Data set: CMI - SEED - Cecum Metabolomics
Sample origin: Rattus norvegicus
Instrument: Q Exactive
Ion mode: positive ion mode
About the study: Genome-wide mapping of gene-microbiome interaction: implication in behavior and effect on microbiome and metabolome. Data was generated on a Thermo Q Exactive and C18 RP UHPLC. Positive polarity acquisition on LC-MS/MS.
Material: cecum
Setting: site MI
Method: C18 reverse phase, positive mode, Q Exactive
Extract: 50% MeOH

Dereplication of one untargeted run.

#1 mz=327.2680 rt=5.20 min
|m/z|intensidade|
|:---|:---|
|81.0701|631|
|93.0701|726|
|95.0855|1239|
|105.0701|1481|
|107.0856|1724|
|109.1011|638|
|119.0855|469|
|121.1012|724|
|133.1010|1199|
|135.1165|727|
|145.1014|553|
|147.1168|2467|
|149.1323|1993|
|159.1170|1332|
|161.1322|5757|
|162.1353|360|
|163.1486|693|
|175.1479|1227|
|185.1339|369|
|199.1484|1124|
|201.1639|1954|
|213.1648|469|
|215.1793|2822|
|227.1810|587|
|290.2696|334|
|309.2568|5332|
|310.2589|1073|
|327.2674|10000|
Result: The ion is C23H35O+. Class: Steroids and steroid derivatives. (p = 1.00).
Candidates for C23H34O [M+H]+, with the chance of each: C=C1C=CCC23CCC4C(CCC5CC(O)CCC54C)C2CCC13 (0.07); C#CC(C)C1CCC2C3CC=C4CC(O)CCC4(C)C3CCC12C (0.06); CC1CC(O)CC2CCC3=C4CCC5CCCCC5C4=CCC3C12 (0.03); something else (0.84)
Assigned peaks: 81.0701: C6H9+; 93.0701: C7H9+; 95.0855: C7H11+; 105.0701: C8H9+; 107.0856: C8H11+; 109.1011: C8H13+; 119.0855: C9H11+; 121.1012: C9H13+; 133.1010: C10H13+; 135.1165: C10H15+; 145.1014: C11H13+; 147.1168: C11H15+; 149.1323: C11H17+; 159.1170: C12H15+; 161.1322: C12H17+; 163.1486: C12H19+; 175.1479: C13H19+; 199.1484: C15H19+; 201.1639: C15H21+; 215.1793: C16H23+; 309.2568: C23H33+; 327.2674: precursor

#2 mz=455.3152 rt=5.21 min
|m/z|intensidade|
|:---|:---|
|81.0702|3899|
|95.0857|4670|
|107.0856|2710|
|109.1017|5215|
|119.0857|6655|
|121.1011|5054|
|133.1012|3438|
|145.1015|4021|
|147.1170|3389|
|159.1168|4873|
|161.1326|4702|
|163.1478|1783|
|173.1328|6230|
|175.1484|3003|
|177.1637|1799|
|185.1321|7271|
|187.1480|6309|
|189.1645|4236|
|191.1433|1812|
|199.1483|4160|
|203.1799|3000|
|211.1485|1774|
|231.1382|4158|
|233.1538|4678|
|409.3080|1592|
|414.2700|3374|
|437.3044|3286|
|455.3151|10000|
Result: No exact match. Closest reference: Asiatic Acid, CC1CCC2(C(=O)O)CCC3(C)C(=CCC4C5(C)CC(O)C(O)C(C)(CO)C5CCC43C)C2C1C ([M+H-H2O]+ 471.3469), shifted by -16.0313 (-CH4). That gives C29H43O4+. The link is tentative.
Assigned peaks: 81.0702: C6H9+; 95.0857: C7H11+; 107.0856: C8H11+; 109.1017: C8H13+; 119.0857: C9H11+; 121.1011: C9H13+; 133.1012: C10H13+; 145.1015: C11H13+; 147.1170: C11H15+; 159.1168: C12H15+; 161.1326: C12H17+; 163.1478: C12H19+; 173.1328: C13H17+; 175.1484: C13H19+; 177.1637: C13H21+; 185.1321: C14H17+; 187.1480: C14H19+; 189.1645: C14H21+; 191.1433: C13H19O+; 199.1483: C15H19+; 203.1799: C15H23+; 231.1382: C15H19O2+; 437.3044: C29H41O3+; 455.3151: precursor

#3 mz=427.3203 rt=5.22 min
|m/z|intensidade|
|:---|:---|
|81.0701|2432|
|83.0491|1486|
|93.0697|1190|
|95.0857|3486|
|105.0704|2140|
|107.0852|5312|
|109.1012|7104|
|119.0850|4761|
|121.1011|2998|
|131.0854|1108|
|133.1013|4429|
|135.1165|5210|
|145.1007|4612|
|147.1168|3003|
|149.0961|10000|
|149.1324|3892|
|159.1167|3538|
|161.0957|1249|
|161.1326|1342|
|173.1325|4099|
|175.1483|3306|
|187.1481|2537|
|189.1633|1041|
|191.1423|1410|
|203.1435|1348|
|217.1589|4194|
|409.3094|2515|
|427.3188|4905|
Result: The ion is C28H43O3+. (p = 1.00).
Assigned peaks: 81.0701: C6H9+; 83.0491: C5H7O+; 93.0697: C7H9+; 95.0857: C7H11+; 105.0704: C8H9+; 107.0852: C8H11+; 109.1012: C8H13+; 119.0850: C9H11+; 121.1011: C9H13+; 131.0854: C10H11+; 133.1013: C10H13+; 135.1165: C10H15+; 145.1007: C11H13+; 147.1168: C11H15+; 149.0961: C10H13O+; 149.1324: C11H17+; 159.1167: C12H15+; 161.0957: C11H13O+; 161.1326: C12H17+; 173.1325: C13H17+; 175.1483: C13H19+; 187.1481: C14H19+; 189.1633: C14H21+; 191.1423: C13H19O+; 203.1435: C14H19O+; 217.1589: C15H21O+; 409.3094: C28H41O2+; 427.3188: precursor

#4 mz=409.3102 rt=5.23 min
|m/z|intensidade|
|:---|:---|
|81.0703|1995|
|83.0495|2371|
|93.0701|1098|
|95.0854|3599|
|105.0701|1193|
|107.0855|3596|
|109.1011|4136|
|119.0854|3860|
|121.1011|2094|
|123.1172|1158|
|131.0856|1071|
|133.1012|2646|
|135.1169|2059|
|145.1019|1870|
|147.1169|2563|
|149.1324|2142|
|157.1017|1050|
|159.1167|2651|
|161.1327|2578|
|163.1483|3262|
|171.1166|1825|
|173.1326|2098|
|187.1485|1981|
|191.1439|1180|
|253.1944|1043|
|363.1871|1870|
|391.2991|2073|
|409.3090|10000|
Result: The ion is C28H41O2+. (p = 0.98) Co-elutes with 2, which gives this ion as a fragment: possibly formed in the source.
Assigned peaks: 81.0703: C6H9+; 83.0495: C5H7O+; 93.0701: C7H9+; 95.0854: C7H11+; 105.0701: C8H9+; 107.0855: C8H11+; 109.1011: C8H13+; 119.0854: C9H11+; 121.1011: C9H13+; 123.1172: C9H15+; 131.0856: C10H11+; 133.1012: C10H13+; 135.1169: C10H15+; 145.1019: C11H13+; 147.1169: C11H15+; 149.1324: C11H17+; 157.1017: C12H13+; 159.1167: C12H15+; 161.1327: C12H17+; 163.1483: C12H19+; 171.1166: C13H15+; 173.1326: C13H17+; 187.1485: C14H19+; 191.1439: C13H19O+; 253.1944: C19H25+; 391.2991: C28H39O+; 409.3090: precursor

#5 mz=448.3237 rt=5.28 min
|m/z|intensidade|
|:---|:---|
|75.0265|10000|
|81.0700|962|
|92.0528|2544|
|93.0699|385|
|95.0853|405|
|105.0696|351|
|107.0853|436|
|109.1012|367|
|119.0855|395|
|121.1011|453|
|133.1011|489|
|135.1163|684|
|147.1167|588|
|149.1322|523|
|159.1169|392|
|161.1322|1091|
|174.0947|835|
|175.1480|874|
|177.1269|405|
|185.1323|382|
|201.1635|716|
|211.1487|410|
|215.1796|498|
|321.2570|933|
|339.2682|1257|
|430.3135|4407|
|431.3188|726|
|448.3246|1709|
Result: Level 3: related to the [M+H-H2O]+ ion of Met-HDCA, CSCCC(NC(=O)CCC(C)C1CCC2C3CC(O)C4CC(O)CCC4(C)C3CCC12C)C(=O)O, with -C2H2O2 (-58.0055 Da). That gives C27H46NO2S+. Treat the relationship as a lead only.
Assigned peaks: 75.0265: C3H7S+; 81.0700: C6H9+; 92.0528: C3H10NS+; 93.0699: C7H9+; 95.0853: C7H11+; 105.0696: C8H9+; 107.0853: C8H11+; 109.1012: C8H13+; 119.0855: C9H11+; 121.1011: C9H13+; 133.1011: C10H13+; 135.1163: C10H15+; 147.1167: C11H15+; 149.1322: C11H17+; 159.1169: C12H15+; 161.1322: C12H17+; 174.0947: C8H16NOS+; 175.1480: C13H19+; 177.1269: C12H17O+; 185.1323: C14H17+; 201.1635: C15H21+; 211.1487: C16H19+; 215.1796: C16H23+; 321.2570: C24H33+; 339.2682: C24H35O+; 430.3135: C27H44NOS+; 448.3246: precursor

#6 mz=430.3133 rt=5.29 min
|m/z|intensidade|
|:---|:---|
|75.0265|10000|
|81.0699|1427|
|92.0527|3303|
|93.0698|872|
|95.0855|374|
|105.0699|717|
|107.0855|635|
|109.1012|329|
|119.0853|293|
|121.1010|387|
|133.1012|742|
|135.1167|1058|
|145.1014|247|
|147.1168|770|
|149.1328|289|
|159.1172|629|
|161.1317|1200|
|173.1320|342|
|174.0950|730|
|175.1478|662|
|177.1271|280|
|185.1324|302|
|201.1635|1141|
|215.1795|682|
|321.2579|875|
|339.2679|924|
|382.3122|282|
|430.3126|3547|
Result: Best ion formula, uncertain: C27H44NOS+. Possibly formed in the source. (p = 0.61).
Assigned peaks: 75.0265: C3H7S+; 81.0699: C6H9+; 92.0527: C3H10NS+; 93.0698: C7H9+; 105.0699: C8H9+; 107.0855: C8H11+; 133.1012: C10H13+; 135.1167: C10H15+; 147.1168: C11H15+; 159.1172: C12H15+; 161.1317: C12H17+; 174.0950: C8H16NOS+; 175.1478: C13H19+; 201.1635: C15H21+; 215.1795: C16H23+; 321.2579: C24H33+; 339.2679: C24H35O+; 430.3126: precursor

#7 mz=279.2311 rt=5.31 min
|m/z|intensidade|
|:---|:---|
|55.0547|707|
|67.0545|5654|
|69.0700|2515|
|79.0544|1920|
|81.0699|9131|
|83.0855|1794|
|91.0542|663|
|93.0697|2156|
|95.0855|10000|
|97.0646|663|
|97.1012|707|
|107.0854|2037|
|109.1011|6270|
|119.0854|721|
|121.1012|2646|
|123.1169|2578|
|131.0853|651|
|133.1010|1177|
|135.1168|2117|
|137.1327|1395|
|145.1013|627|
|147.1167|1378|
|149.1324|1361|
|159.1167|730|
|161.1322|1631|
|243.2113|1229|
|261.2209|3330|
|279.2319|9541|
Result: The ion is C18H31O2+. Class: Fatty Acyls. (p = 1.00).
Assigned peaks: 55.0547: C4H7+; 67.0545: C5H7+; 69.0700: C5H9+; 79.0544: C6H7+; 81.0699: C6H9+; 83.0855: C6H11+; 91.0542: C7H7+; 93.0697: C7H9+; 95.0855: C7H11+; 97.0646: C6H9O+; 97.1012: C7H13+; 107.0854: C8H11+; 109.1011: C8H13+; 119.0854: C9H11+; 121.1012: C9H13+; 123.1169: C9H15+; 131.0853: C10H11+; 133.1010: C10H13+; 135.1168: C10H15+; 137.1327: C10H17+; 145.1013: C11H13+; 147.1167: C11H15+; 149.1324: C11H17+; 161.1322: C12H17+; 243.2113: C18H27+; 261.2209: C18H29O+; 279.2319: precursor

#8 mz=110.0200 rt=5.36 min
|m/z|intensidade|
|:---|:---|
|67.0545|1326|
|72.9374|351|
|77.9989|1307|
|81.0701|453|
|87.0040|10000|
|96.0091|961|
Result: Unassigned.
